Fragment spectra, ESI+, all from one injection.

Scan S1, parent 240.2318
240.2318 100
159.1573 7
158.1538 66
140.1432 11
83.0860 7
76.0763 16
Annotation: Ion formula C15H30NO+; adduct and structure open. Class: Organonitrogen compounds. RT = 2.2 min.
Assigned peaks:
240.2318 C15H30NO+ (precursor)
158.1538 C9H20NO+ (C6H10 lost)
140.1432 C9H18N+
83.0860 C6H11+
76.0763 C3H10NO+

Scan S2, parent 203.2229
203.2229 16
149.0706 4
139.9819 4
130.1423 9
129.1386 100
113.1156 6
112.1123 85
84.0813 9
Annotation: Spermine, NCCCNCCCCNCCCN or a close isomer (C10H26N4, [M+H]+). Class: Organonitrogen compounds. RT = 2.2 min.
Assigned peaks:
203.2229 C10H27N4+ (precursor)
129.1386 C7H17N2+ (C3H10N2 lost)
84.0813 C5H10N+
Chance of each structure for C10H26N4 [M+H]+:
Spermine, NCCCNCCCCNCCCN 45%
other 55%

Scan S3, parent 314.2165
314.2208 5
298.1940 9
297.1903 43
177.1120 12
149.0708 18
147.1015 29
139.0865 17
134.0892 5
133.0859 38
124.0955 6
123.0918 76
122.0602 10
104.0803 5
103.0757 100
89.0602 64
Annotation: Likely formula C13H28O7 ([M+NH4]+, ion C13H32NO7+). RT = 2.2 min.
Assigned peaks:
314.2208 C13H32NO7+ (precursor)
297.1903 C13H29O7+ (NH3 lost)
147.1015 C7H15O3+
103.0757 C5H11O2+
89.0602 C4H9O2+
Chance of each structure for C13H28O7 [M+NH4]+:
hexaethylene glycol monomethyl ether, COCCOCCOCCOCCOCCOCCO 50%
other 50%

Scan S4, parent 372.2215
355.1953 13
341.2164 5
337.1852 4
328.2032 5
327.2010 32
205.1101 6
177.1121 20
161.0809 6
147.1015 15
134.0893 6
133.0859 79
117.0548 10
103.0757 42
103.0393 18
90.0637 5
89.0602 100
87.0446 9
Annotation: Likely formula C15H30O9 ([M+NH4]+, ion C15H34NO9+). RT = 2.2 min.
Assigned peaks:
355.1953 C15H31O9+ (NH3 lost)
337.1852 C15H29O8+ (H2O + NH3 lost)
327.2010 C14H31O8+ (CH3NO lost)
177.1121 C8H17O4+
161.0809 C7H13O4+
147.1015 C7H15O3+
117.0548 C5H9O3+
103.0757 C5H11O2+
103.0393 C4H7O3+
89.0602 C4H9O2+
87.0446 C4H7O2+
Chance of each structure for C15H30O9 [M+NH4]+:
O=C(O)CCOCCOCCOCCOCCOCCOCCO 43%
COC(=O)COCCOCCOCCOCCOCCOCCO 9%
other 48%

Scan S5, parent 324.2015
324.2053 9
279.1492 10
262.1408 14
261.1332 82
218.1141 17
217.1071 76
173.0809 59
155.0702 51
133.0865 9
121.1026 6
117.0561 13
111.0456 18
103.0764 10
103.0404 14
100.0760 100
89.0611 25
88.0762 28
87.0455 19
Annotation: Ion formula C14H30NO7+; adduct and structure open. RT = 2.1 min.
Assigned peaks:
324.2053 C14H30NO7+ (precursor)
261.1332 C12H21O6+ (C2H9NO lost)
173.0809 C8H13O4+
103.0764 C5H11O2+

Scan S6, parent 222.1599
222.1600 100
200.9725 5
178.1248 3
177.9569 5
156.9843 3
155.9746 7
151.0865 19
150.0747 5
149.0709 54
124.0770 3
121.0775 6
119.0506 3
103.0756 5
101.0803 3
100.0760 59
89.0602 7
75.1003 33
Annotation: Likely formula C12H19N3O ([M+H]+, ion C12H20N3O+). RT = 2.0 min.
Assigned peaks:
222.1600 C12H20N3O+ (precursor)
151.0865 C8H11N2O+ (C4H9N lost)
149.0709 C8H9N2O+ (C4H11N lost)
124.0770 C7H10NO+ (C5H10N2 lost)
121.0775 C7H9N2+
119.0506 C8H7O+
100.0760 C5H10NO+
Chance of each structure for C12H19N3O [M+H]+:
3-(3-amino-4-methylphenyl)-1,1-diethylurea, CCN(CC)C(=O)Nc1ccc(C)c(N)c1 12%
3-(3-amino-2-methylphenyl)-1,1-diethylurea, CCN(CC)C(=O)Nc1cccc(N)c1C 11%
3-(5-amino-2-methylphenyl)-1,1-diethylurea, CCN(CC)C(=O)Nc1cc(N)ccc1C 8%
other 69%

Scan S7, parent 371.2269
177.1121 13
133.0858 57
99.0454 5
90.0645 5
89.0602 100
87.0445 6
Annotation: C16H34O9, seen as [M+H]+; assigned to Octaethylene glycol, OCCOCCOCCOCCOCCOCCOCCOCCO. RT = 2.1 min.
Assigned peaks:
177.1121 C8H17O4+
99.0454 C5H7O2+
89.0602 C4H9O2+
87.0445 C4H7O2+
Chance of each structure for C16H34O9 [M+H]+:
Octaethylene glycol, OCCOCCOCCOCCOCCOCCOCCOCCO 92%
other 8%

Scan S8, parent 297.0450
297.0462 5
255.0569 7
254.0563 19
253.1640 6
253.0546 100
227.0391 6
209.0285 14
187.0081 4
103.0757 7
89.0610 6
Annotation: Formula C9H12O11 ([M+H]+), rings plus double bonds: 4. No structure assigned. RT = 1.9 min.
Assigned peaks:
297.0462 C9H13O11+ (precursor)
253.0546 C8H13O9+ (CO2 lost)
227.0391 C6H11O9+ (C3H2O2 lost)
209.0285 C6H9O8+ (C3H4O3 lost)
187.0081 C3H7O9+
103.0757 C5H11O2+
89.0610 C4H9O2+

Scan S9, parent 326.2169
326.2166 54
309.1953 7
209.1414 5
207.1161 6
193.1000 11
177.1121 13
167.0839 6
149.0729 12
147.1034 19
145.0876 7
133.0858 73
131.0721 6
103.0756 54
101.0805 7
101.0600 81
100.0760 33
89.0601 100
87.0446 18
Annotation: Ion formula C14H32NO7+; adduct and structure open. RT = 2.2 min.
Assigned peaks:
326.2166 C14H32NO7+ (precursor)
177.1121 C8H17O4+
103.0756 C5H11O2+
101.0600 C5H9O2+
89.0601 C4H9O2+
87.0446 C4H7O2+

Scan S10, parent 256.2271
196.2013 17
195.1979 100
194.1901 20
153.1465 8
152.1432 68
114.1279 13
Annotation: Ion formula C15H30NO2+; adduct and structure open. RT = 2.3 min.
Assigned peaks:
194.1901 C13H24N+ (C2H6O2 lost)
152.1432 C10H18N+
114.1279 C7H16N+

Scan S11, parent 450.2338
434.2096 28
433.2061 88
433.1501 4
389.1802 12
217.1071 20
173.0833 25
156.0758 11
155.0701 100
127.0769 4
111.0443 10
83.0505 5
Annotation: Ion formula C20H36NO10+; adduct and structure open. Class: Carboxylic acids and derivatives. RT = 1.9 min.
Assigned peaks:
433.2061 C20H33O10+ (NH3 lost)
389.1802 C18H29O9+ (C2H7NO lost)
217.1071 C10H17O5+
173.0833 C11H11NO+•
111.0443 C6H7O2+
83.0505 C5H7O+

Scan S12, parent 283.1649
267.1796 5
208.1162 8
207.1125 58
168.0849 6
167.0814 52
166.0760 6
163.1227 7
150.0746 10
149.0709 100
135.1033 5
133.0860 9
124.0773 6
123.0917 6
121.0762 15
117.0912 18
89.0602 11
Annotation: Likely formula C14H22N2O4 ([M+H]+, ion C14H23N2O4+). RT = 2.2 min.
Assigned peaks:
207.1125 C11H15N2O2+ (C3H8O2 lost)
167.0814 C8H11N2O2+
163.1227 C10H15N2+
149.0709 C8H9N2O+
123.0917 C7H11N2+
121.0762 C7H9N2+
117.0912 C6H13O2+

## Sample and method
Source: Homo sapiens
Mass spectrometer: Q Exactive
Preparation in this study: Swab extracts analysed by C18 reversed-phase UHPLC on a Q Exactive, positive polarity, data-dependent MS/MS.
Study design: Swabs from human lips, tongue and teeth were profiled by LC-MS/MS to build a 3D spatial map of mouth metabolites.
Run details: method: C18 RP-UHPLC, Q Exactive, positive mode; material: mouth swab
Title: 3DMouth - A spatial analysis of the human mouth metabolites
Tags: Human, Swab, Mouth, Teeth
